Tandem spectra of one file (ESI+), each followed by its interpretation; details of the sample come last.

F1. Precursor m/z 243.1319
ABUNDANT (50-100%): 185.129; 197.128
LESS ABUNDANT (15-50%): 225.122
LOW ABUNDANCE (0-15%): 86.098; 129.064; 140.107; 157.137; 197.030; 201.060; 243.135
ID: Likely formula C11H18N2O4 ([M+H]+, ion C11H19N2O4+). Likely class: Carboxylic acids and derivatives. (p = 0.98). Observed at 651 s.
Annotated peaks: 185.129 = C9H17N2O2+ (C2H2O2 lost); 197.128 = C10H17N2O2+ (CH2O2 lost); 225.122 = C11H17N2O3+ (H2O lost); 243.135 = C11H19N2O4+ precursor

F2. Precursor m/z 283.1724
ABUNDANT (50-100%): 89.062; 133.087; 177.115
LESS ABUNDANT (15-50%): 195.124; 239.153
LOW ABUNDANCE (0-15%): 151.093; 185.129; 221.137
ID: [M+H]+ of Hexaethylene glycol (C12H26O7); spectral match. OCCOCCOCCOCCOCCOCCO Stereochemistry is not determined. Compound class: Organooxygen compounds. Observed at 656 s.
Annotated peaks: 133.087 = C6H13O3+ (C6H14O4 lost); 195.124 = C8H19O5+ (C4H8O2 lost)

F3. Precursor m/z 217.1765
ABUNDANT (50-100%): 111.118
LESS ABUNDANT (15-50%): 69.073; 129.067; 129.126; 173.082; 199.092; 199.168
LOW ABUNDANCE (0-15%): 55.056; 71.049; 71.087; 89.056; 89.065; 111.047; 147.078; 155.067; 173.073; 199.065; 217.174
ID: Likely formula C12H24O3 ([M+H]+, ion C12H25O3+). (p = 0.95). Observed at 699 s.
Annotated peaks: 55.056 = C4H7+ (C8H18O3 lost); 111.118 = C8H15+ (C4H10O3 lost); 129.126 = C8H17O+ (C4H8O2 lost); 199.168 = C12H23O2+ (H2O lost)
Possible structures for C12H24O3 [M+H]+ (probability): CC(C)C(=O)OCC(C)(C)C(O)C(C)C: 0.20; 3-hydroxy-2,4,4-trimethylpentyl 2-methylpropanoate, CC(C)C(=O)OCC(C)C(O)C(C)(C)C: 0.03; Propanoic acid, 2-methyl-, 2-ethyl-3-hydroxyhexyl ester, CCCC(O)C(CC)COC(=O)C(C)C: 0.03; not listed: 0.74

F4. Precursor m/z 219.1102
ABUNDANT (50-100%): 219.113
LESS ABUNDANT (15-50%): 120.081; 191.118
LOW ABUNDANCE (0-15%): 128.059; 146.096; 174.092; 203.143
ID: Ion formula C12H15N2O2+; adduct and structure open. Likely class: Carboxylic acids and derivatives. (p = 1.00). Observed at 714 s.
Annotated peaks: 120.081 = C8H10N+ (C4H5NO2 lost); 146.096 = C10H12N+ (C2H3NO2 lost); 174.092 = C11H12NO+ (CH3NO lost); 191.118 = C11H15N2O+ (CO lost); 219.113 = C12H15N2O2+ precursor
Possible structures for C12H14N2O2 [M+H]+ (probability): Cyclo(L-Phe-Ala), CC1NC(=O)C(Cc2ccccc2)NC1=O: 0.46; not listed: 0.54

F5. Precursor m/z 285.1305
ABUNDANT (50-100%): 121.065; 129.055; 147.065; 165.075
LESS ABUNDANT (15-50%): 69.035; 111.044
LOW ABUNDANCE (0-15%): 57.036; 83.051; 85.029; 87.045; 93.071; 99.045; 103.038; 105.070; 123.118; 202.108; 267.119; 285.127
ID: Likely formula C14H20O6 ([M+H]+, ion C14H21O6+). (p = 0.99). Observed at 753 s.
Annotated peaks: 69.035 = C4H5O+; 83.051 = C5H7O+; 85.029 = C4H5O2+; 87.045 = C4H7O2+ (C10H14O4 lost); 93.071 = C7H9+ (C7H12O6 lost); 99.045 = C5H7O2+ (C9H14O4 lost); 103.038 = C4H7O3+ (C10H14O3 lost); 111.044 = C6H7O2+ (C8H14O4 lost); 121.065 = C8H9O+ (C6H12O5 lost); 129.055 = C6H9O3+ (C8H12O3 lost); 147.065 = C6H11O4+ (C8H10O2 lost); 165.075 = C6H13O5+ (C8H8O lost)

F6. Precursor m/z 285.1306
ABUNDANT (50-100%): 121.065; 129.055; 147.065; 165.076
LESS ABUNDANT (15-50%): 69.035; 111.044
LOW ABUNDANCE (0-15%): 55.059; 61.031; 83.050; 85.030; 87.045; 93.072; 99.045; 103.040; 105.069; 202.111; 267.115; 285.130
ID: Likely formula C14H20O6 ([M+H]+, ion C14H21O6+). (p = 0.99). Observed at 754 s.
Annotated peaks: 69.035 = C4H5O+; 83.050 = C5H7O+; 85.030 = C4H5O2+; 87.045 = C4H7O2+ (C10H14O4 lost); 93.072 = C7H9+ (C7H12O6 lost); 103.040 = C4H7O3+ (C10H14O3 lost); 105.069 = C8H9+ (C6H12O6 lost); 111.044 = C6H7O2+ (C8H14O4 lost); 121.065 = C8H9O+ (C6H12O5 lost); 129.055 = C6H9O3+ (C8H12O3 lost); 147.065 = C6H11O4+ (C8H10O2 lost); 165.076 = C6H13O5+ (C8H8O lost)

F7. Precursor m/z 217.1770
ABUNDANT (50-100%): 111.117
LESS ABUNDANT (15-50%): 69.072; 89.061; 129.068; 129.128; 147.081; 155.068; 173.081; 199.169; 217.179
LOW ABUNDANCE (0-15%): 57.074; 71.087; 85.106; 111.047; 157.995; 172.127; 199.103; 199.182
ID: Likely formula C12H24O3 ([M+H]+, ion C12H25O3+). (p = 0.94). Observed at 756 s.
Annotated peaks: 69.072 = C5H9+ (C7H16O3 lost); 71.087 = C5H11+ (C7H14O3 lost); 111.117 = C8H15+ (C4H10O3 lost); 129.128 = C8H17O+ (C4H8O2 lost); 199.169 = C12H23O2+ (H2O lost); 217.179 = C12H25O3+ precursor
Possible structures for C12H24O3 [M+H]+ (probability): CC(C)C(=O)OCC(C)(C)C(O)C(C)C: 0.20; 3-hydroxy-2,4,4-trimethylpentyl 2-methylpropanoate, CC(C)C(=O)OCC(C)C(O)C(C)(C)C: 0.03; Propanoic acid, 2-methyl-, 2-ethyl-3-hydroxyhexyl ester, CCCC(O)C(CC)COC(=O)C(C)C: 0.03; not listed: 0.74

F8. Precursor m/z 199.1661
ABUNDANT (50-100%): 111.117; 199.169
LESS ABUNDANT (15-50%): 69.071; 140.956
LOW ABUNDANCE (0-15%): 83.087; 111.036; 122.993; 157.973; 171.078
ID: Ion formula C12H23O2+; adduct and structure open. (p = 0.92). Observed at 772 s.
Annotated peaks: 69.071 = C5H9+ (C7H14O2 lost); 83.087 = C6H11+ (C6H12O2 lost); 111.117 = C8H15+ (C4H8O2 lost); 199.169 = C12H23O2+ precursor

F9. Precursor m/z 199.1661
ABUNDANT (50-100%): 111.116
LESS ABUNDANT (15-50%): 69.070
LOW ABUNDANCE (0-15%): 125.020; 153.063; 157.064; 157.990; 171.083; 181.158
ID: Ion formula C12H23O2+; adduct and structure open. (p = 0.92). Observed at 786 s.
Annotated peaks: 69.070 = C5H9+ (C7H14O2 lost); 111.116 = C8H15+ (C4H8O2 lost); 181.158 = C12H21O+ (H2O lost)

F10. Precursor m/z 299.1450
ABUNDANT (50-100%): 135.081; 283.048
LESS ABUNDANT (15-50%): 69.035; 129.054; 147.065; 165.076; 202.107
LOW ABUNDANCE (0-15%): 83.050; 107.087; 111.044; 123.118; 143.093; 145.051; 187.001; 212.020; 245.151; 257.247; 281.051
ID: Likely formula C15H22O6 ([M+H]+, ion C15H23O6+). (p = 0.91). Observed at 809 s.
Annotated peaks: 83.050 = C5H7O+; 107.087 = C8H11+ (C7H12O6 lost); 111.044 = C6H7O2+ (C9H16O4 lost); 123.118 = C9H15+ (C6H8O6 lost); 129.054 = C6H9O3+ (C9H14O3 lost); 135.081 = C9H11O+ (C6H12O5 lost); 145.051 = C6H9O4+ (C9H14O2 lost); 147.065 = C6H11O4+ (C9H12O2 lost); 165.076 = C6H13O5+ (C9H10O lost)
Possible structures for C15H22O6 [M+H]+ (probability): Cc1ccc(C2OC(CO)C(O)C(C(O)CO)O2)cc1C: 0.07; CCC1(c2ccccc2)OC(C(O)CO)C(C(O)CO)O1: 0.03; not listed: 0.90

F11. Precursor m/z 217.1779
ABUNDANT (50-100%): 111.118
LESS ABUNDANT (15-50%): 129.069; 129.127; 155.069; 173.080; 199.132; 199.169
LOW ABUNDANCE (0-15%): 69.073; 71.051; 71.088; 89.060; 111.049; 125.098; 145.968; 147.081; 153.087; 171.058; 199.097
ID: Likely formula C12H24O3 ([M+H]+, ion C12H25O3+). (p = 0.92). Observed at 825 s.
Annotated peaks: 71.051 = C4H7O+ (C8H18O2 lost); 111.118 = C8H15+ (C4H10O3 lost); 129.127 = C8H17O+ (C4H8O2 lost); 199.169 = C12H23O2+ (H2O lost)
Possible structures for C12H24O3 [M+H]+ (probability): CC(C)C(=O)OCC(C)(C)C(O)C(C)C: 0.20; 3-hydroxy-2,4,4-trimethylpentyl 2-methylpropanoate, CC(C)C(=O)OCC(C)C(O)C(C)(C)C: 0.03; Propanoic acid, 2-methyl-, 2-ethyl-3-hydroxyhexyl ester, CCCC(O)C(CC)COC(=O)C(C)C: 0.03; not listed: 0.74

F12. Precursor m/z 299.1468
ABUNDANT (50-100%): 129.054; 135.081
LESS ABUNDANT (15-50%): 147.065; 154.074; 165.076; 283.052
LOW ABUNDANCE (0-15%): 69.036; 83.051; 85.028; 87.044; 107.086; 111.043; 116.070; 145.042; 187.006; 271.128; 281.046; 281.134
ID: Likely formula C15H22O6 ([M+H]+, ion C15H23O6+). (p = 0.90). Observed at 830 s.
Annotated peaks: 83.051 = C5H7O+; 85.028 = C4H5O2+; 87.044 = C4H7O2+; 107.086 = C8H11+ (C7H12O6 lost); 111.043 = C6H7O2+ (C9H16O4 lost); 129.054 = C6H9O3+ (C9H14O3 lost); 135.081 = C9H11O+ (C6H12O5 lost); 147.065 = C6H11O4+ (C9H12O2 lost); 165.076 = C6H13O5+ (C9H10O lost)
Possible structures for C15H22O6 [M+H]+ (probability): Cc1ccc(C2OC(CO)C(O)C(C(O)CO)O2)cc1C: 0.07; CCC1(c2ccccc2)OC(C(O)CO)C(C(O)CO)O1: 0.03; not listed: 0.90

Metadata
Organism: Aspergillus sydowii
Mass spectrometer: TripleTOF 5600
Method: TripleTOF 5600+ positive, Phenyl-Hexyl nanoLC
Strain: EXF-12860
Treatment: 1 M NaCl (optimal)
Material: culture supernatant
Time: 4 days
Study: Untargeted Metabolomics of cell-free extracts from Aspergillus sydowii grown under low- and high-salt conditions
